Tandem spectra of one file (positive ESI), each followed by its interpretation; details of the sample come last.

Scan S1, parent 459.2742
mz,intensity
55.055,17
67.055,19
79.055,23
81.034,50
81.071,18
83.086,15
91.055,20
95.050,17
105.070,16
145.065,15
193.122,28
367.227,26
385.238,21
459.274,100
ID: The ion is C27H39O6+. Energy setting: 27.5.
Fragment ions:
55.055 C4H7+
67.055 C5H7+
79.055 C6H7+
81.034 C5H5O+
81.071 C6H9+
83.086 C6H11+
91.055 C7H7+
95.050 C6H7O+
105.070 C8H9+
145.065 C10H9O+
193.122 C12H17O2+
367.227 C24H31O3+ (loss of C3H8O3)
385.238 C24H33O4+ (loss of C3H6O2)
459.274 C27H39O6+ (precursor)

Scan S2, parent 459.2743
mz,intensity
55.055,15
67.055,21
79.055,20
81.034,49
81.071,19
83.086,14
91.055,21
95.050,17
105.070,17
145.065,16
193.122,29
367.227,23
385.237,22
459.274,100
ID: The ion is C27H39O6+. Energy setting: 27.5.
Fragment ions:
55.055 C4H7+
67.055 C5H7+
79.055 C6H7+
81.034 C5H5O+
81.071 C6H9+
83.086 C6H11+
91.055 C7H7+
95.050 C6H7O+
105.070 C8H9+
145.065 C10H9O+
193.122 C12H17O2+
367.227 C24H31O3+ (loss of C3H8O3)
385.237 C24H33O4+ (loss of C3H6O2)
459.274 C27H39O6+ (precursor)

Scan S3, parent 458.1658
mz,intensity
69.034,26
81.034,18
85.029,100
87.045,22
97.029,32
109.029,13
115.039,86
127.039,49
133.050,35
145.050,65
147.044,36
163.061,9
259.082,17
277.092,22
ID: Ion C20H28NO11+, likely [M+NH4]+ of C20H24O11; structure open. Energy setting: 27.5.
Fragment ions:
69.034 C4H5O+
81.034 C5H5O+
85.029 C4H5O2+
87.045 C4H7O2+
97.029 C5H5O2+
109.029 C6H5O2+
115.039 C5H7O3+
127.039 C6H7O3+
133.050 C5H9O4+
145.050 C6H9O4+
147.044 C9H7O2+
163.061 C6H11O5+
259.082 C11H15O7+
277.092 C11H17O8+

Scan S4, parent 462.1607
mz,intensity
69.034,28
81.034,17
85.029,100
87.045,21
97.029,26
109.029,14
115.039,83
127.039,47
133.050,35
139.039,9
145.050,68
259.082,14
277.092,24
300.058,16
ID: The ion is C19H28NO12+. Energy setting: 27.5.
Fragment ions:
69.034 C4H5O+
81.034 C5H5O+
85.029 C4H5O2+
87.045 C4H7O2+
97.029 C5H5O2+
109.029 C6H5O2+
115.039 C5H7O3+
127.039 C6H7O3+
133.050 C5H9O4+
139.039 C7H7O3+
145.050 C6H9O4+
259.082 C11H15O7+
277.092 C11H17O8+

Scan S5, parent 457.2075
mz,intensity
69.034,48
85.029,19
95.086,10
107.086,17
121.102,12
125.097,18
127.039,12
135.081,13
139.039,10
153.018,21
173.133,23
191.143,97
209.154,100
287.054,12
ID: Ion C22H33O10+, likely [M+H]+ of C22H32O10; structure open. Energy setting: 27.5.
Fragment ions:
69.034 C4H5O+
85.029 C4H5O2+
95.086 C7H11+
107.086 C8H11+
121.102 C9H13+
125.097 C8H13O+
127.039 C6H7O3+
135.081 C9H11O+
139.039 C7H7O3+
153.018 C7H5O4+
173.133 C13H17+
191.143 C13H19O+
209.154 C13H21O2+
Structure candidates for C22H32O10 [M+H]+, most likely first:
CC1=CC(=O)CC(C)(C)C1C=CC(C)OC1OC(COC(=O)CC(=O)O)C(O)C(O)C1O (in silico): 0.14
not listed: 0.86

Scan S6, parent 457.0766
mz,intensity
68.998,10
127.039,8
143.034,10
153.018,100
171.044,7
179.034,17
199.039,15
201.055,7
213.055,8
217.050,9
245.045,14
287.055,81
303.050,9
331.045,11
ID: The ion is C22H17O11+. Energy setting: 27.5.
Fragment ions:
68.998 C3HO2+
127.039 C6H7O3+
143.034 C6H7O4+
153.018 C7H5O4+
171.044 C11H7O2+
179.034 C9H7O4+
199.039 C12H7O3+
201.055 C12H9O3+
213.055 C13H9O3+
217.050 C12H9O4+
245.045 C13H9O5+
287.055 C15H11O6+
303.050 C15H11O7+
331.045 C16H11O8+

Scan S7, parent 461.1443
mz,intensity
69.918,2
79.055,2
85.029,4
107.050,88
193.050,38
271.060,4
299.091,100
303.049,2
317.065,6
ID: Ion C23H25O10+, likely [M+H]+ of C23H24O10; structure open. Energy setting: 27.5.
Fragment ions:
85.029 C4H5O2+
107.050 C7H7O+
193.050 C10H9O4+
299.091 C17H15O5+
317.065 C16H13O7+
Structure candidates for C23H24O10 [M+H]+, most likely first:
O=C1C=C(c2ccc(O)cc2OC2OC(CO)C(O)C(O)C2O)C(Cc2ccc(O)cc2)O1: 0.05
O=c1cc(CCc2ccc(O)cc2)oc2c(OC3OC(CO)C(O)C(O)C3O)ccc(O)c12 (in silico): 0.05
O=c1cc(CCc2ccc(O)cc2)oc2cc(OC3OC(CO)C(O)C(O)C3O)cc(O)c12: 0.03
not listed: 0.87

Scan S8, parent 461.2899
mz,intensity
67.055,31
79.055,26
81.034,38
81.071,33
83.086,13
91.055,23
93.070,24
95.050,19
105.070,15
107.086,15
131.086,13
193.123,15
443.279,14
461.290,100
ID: The ion is C27H41O6+. Energy setting: 27.5.
Fragment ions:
67.055 C5H7+
79.055 C6H7+
81.034 C5H5O+
81.071 C6H9+
83.086 C6H11+
91.055 C7H7+
93.070 C7H9+
95.050 C6H7O+
105.070 C8H9+
107.086 C8H11+
131.086 C10H11+
193.123 C12H17O2+
443.279 C27H39O5+ (loss of H2O)
461.290 C27H41O6+ (precursor)

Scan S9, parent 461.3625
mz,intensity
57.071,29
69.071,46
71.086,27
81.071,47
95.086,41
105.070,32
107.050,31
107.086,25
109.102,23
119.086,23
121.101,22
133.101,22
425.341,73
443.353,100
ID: The ion is C29H49O4+. Energy setting: 27.5.
Fragment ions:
57.071 C4H9+
69.071 C5H9+
71.086 C5H11+
81.071 C6H9+
95.086 C7H11+
105.070 C8H9+
107.050 C7H7O+
107.086 C8H11+
109.102 C8H13+
119.086 C9H11+
121.101 C9H13+
133.101 C10H13+
425.341 C29H45O2+ (loss of 2 H2O)
443.353 C29H47O3+ (loss of H2O)

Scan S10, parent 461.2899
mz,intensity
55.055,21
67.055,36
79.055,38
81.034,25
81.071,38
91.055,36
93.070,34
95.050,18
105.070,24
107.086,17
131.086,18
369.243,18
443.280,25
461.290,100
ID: The ion is C27H41O6+. Energy setting: 27.5.
Fragment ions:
55.055 C4H7+
67.055 C5H7+
79.055 C6H7+
81.034 C5H5O+
81.071 C6H9+
91.055 C7H7+
93.070 C7H9+
95.050 C6H7O+
105.070 C8H9+
107.086 C8H11+
131.086 C10H11+
369.243 C24H33O3+ (loss of C3H8O3)
443.280 C27H39O5+ (loss of H2O)
461.290 C27H41O6+ (precursor)

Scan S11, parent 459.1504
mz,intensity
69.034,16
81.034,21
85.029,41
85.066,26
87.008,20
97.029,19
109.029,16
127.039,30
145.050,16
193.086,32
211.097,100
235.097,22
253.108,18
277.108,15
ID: Ion C20H27O12+, likely [M+H]+ of C20H26O12; structure open. Energy setting: 27.5.
Fragment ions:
69.034 C4H5O+
81.034 C5H5O+
85.029 C4H5O2+
85.066 C5H9O+
87.008 C3H3O3+
97.029 C5H5O2+
109.029 C6H5O2+
127.039 C6H7O3+
145.050 C6H9O4+
193.086 C11H13O3+
211.097 C11H15O4+
235.097 C13H15O4+
253.108 C13H17O5+
277.108 C15H17O5+

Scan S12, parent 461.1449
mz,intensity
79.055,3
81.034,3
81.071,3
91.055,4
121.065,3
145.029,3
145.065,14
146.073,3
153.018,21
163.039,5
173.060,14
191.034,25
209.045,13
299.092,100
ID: Ion C23H25O10+, likely [M+H]+ of C23H24O10; structure open. Energy setting: 27.5.
Fragment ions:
145.065 C10H9O+
153.018 C7H5O4+
163.039 C9H7O3+
173.060 C11H9O2+
191.034 C10H7O4+
209.045 C10H9O5+
299.092 C17H15O5+

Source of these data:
Source given for the study: Biancaea decapetala
MS platform: Q Exactive
Title: Reference metabolome of Biancaea decapetala, several tissues, redundant spectra removed
